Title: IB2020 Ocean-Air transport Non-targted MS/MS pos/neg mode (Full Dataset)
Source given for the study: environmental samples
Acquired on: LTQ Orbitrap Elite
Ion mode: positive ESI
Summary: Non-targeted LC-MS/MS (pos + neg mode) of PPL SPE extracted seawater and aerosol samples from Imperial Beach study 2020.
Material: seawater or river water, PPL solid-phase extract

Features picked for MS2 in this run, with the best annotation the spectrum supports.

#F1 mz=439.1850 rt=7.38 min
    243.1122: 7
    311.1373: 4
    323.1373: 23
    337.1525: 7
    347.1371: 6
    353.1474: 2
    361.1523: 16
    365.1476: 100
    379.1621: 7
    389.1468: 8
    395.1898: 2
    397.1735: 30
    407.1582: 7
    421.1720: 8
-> C24H27N2O6+; most likely C24H26N2O6 as [M+H]+. No structure assigned. Confidence 0.88.
Peaks: m/z 243.1122 C14H15N2O2+ | m/z 323.1373 C19H19N2O3+ | m/z 337.1525 C20H21N2O3+ | m/z 347.1371 C21H19N2O3+ | m/z 361.1523 C22H21N2O3+ | m/z 365.1476 C21H21N2O4+ | m/z 379.1621 C22H23N2O4+ | m/z 389.1468 C23H21N2O4+ | m/z 397.1735 C22H25N2O5+ | m/z 407.1582 C23H23N2O5+ | m/z 421.1720 C24H25N2O5+

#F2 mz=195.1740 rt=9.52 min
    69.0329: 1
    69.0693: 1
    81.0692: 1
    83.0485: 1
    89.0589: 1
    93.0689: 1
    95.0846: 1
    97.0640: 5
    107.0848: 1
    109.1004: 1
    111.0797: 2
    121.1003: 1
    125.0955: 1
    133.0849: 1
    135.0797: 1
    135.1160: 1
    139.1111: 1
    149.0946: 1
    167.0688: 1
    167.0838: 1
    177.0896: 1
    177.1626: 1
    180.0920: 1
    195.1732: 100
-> C13H23O+; most likely C13H22O as [M+H]+. No structure assigned. Class: Organooxygen compounds. Confidence 0.95.
Peaks: m/z 69.0329 C4H5O+ | m/z 69.0693 C5H9+ | m/z 81.0692 C6H9+ | m/z 83.0485 C5H7O+ | m/z 93.0689 C7H9+ | m/z 95.0846 C7H11+ | m/z 97.0640 C6H9O+ | m/z 107.0848 C8H11+ | m/z 109.1004 C8H13+ | m/z 111.0797 C7H11O+ | m/z 121.1003 C9H13+ | m/z 125.0955 C8H13O+ | m/z 135.1160 C10H15+ | m/z 139.1111 C9H15O+ | m/z 177.1626 C13H21+ | m/z 195.1732 C13H23O+ (precursor)

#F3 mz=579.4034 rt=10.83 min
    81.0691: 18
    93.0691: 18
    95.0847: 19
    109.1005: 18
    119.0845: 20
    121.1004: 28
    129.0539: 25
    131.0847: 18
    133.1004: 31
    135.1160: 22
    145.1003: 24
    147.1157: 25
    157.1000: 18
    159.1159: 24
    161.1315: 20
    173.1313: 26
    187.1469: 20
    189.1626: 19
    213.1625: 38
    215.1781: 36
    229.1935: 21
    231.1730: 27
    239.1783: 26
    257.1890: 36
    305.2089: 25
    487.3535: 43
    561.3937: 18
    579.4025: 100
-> Level 4: C37H55O5+.
Peaks: m/z 81.0691 C6H9+ | m/z 93.0691 C7H9+ | m/z 95.0847 C7H11+ | m/z 109.1005 C8H13+ | m/z 119.0845 C9H11+ | m/z 121.1004 C9H13+ | m/z 129.0539 C6H9O3+ | m/z 131.0847 C10H11+ | m/z 133.1004 C10H13+ | m/z 135.1160 C10H15+ | m/z 145.1003 C11H13+ | m/z 147.1157 C11H15+ | m/z 157.1000 C12H13+ | m/z 159.1159 C12H15+ | m/z 161.1315 C12H17+ | m/z 173.1313 C13H17+ | m/z 187.1469 C14H19+ | m/z 189.1626 C14H21+ | m/z 213.1625 C16H21+ | m/z 215.1781 C16H23+ | m/z 229.1935 C17H25+ | m/z 231.1730 C16H23O+ | m/z 239.1783 C18H23+ | m/z 257.1890 C18H25O+ | m/z 305.2089 C19H29O3+ | m/z 487.3535 C34H47O2+ | m/z 579.4025 C37H55O5+ (precursor)

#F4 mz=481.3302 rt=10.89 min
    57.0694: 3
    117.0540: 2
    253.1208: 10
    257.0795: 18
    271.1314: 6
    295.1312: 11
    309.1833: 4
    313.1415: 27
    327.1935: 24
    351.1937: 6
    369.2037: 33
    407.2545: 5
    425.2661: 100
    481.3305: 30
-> Best ion formula, uncertain: C31H45O4+. Confidence 0.78.
Peaks: m/z 253.1208 C17H17O2+ | m/z 257.0795 C15H13O4+ | m/z 271.1314 C17H19O3+ | m/z 295.1312 C19H19O3+ | m/z 309.1833 C21H25O2+ | m/z 313.1415 C19H21O4+ | m/z 327.1935 C21H27O3+ | m/z 351.1937 C23H27O3+ | m/z 369.2037 C23H29O4+ | m/z 407.2545 C27H35O3+ | m/z 425.2661 C27H37O4+ | m/z 481.3305 C31H45O4+ (precursor)

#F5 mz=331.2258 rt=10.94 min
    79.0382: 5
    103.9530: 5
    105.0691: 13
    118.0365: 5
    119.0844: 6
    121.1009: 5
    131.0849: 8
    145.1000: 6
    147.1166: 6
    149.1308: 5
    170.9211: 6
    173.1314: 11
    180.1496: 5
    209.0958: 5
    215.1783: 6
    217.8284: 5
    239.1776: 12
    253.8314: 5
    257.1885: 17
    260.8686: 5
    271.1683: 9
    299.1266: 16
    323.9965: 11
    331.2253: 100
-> The ion is C21H31O3+. Confidence 0.97.
Candidates for C21H30O3 [M+H]+, with the chance of each: Nandrolone propionate, CCC(=O)OC1CCC2C3CCC4=CC(=O)CCC4C3CCC12C 0.16 | 17beta-Hydroxy-A-norandrost-3(5)-en-2-one propionate, CCC(=O)OC1CCC2C3CCC4=CC(=O)CC4(C)C3CCC12C 0.13 | CCC(=O)OC1CCC2C3CCC4=C(CCC(=O)C4)C3CCC12C 0.06 | none of these 0.65
Peaks: m/z 79.0382 C2H7O3+ | m/z 105.0691 C8H9+ | m/z 119.0844 C9H11+ | m/z 121.1009 C9H13+ | m/z 131.0849 C10H11+ | m/z 145.1000 C11H13+ | m/z 147.1166 C11H15+ | m/z 149.1308 C11H17+ | m/z 173.1314 C13H17+ | m/z 215.1783 C16H23+ | m/z 239.1776 C18H23+ | m/z 257.1885 C18H25O+ | m/z 271.1683 C18H23O2+ | m/z 331.2253 C21H31O3+ (precursor)

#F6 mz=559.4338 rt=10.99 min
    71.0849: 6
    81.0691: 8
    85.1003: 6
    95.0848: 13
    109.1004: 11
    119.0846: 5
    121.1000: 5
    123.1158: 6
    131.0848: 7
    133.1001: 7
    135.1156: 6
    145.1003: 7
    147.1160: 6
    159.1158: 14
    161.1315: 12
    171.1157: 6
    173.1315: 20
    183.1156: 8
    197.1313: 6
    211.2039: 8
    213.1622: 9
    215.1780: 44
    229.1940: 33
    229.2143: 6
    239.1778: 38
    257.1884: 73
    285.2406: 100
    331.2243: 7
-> The ion is C35H59O5+. Confidence 1.00.
Peaks: m/z 71.0849 C5H11+ | m/z 81.0691 C6H9+ | m/z 85.1003 C6H13+ | m/z 95.0848 C7H11+ | m/z 109.1004 C8H13+ | m/z 119.0846 C9H11+ | m/z 121.1000 C9H13+ | m/z 123.1158 C9H15+ | m/z 131.0848 C10H11+ | m/z 133.1001 C10H13+ | m/z 135.1156 C10H15+ | m/z 145.1003 C11H13+ | m/z 147.1160 C11H15+ | m/z 159.1158 C12H15+ | m/z 161.1315 C12H17+ | m/z 171.1157 C13H15+ | m/z 173.1315 C13H17+ | m/z 183.1156 C14H15+ | m/z 197.1313 C15H17+ | m/z 211.2039 C14H27O+ | m/z 213.1622 C16H21+ | m/z 215.1780 C16H23+ | m/z 229.1940 C17H25+ | m/z 229.2143 C14H29O2+ | m/z 239.1778 C18H23+ | m/z 257.1884 C18H25O+ | m/z 285.2406 C17H33O3+ | m/z 331.2243 C21H31O3+
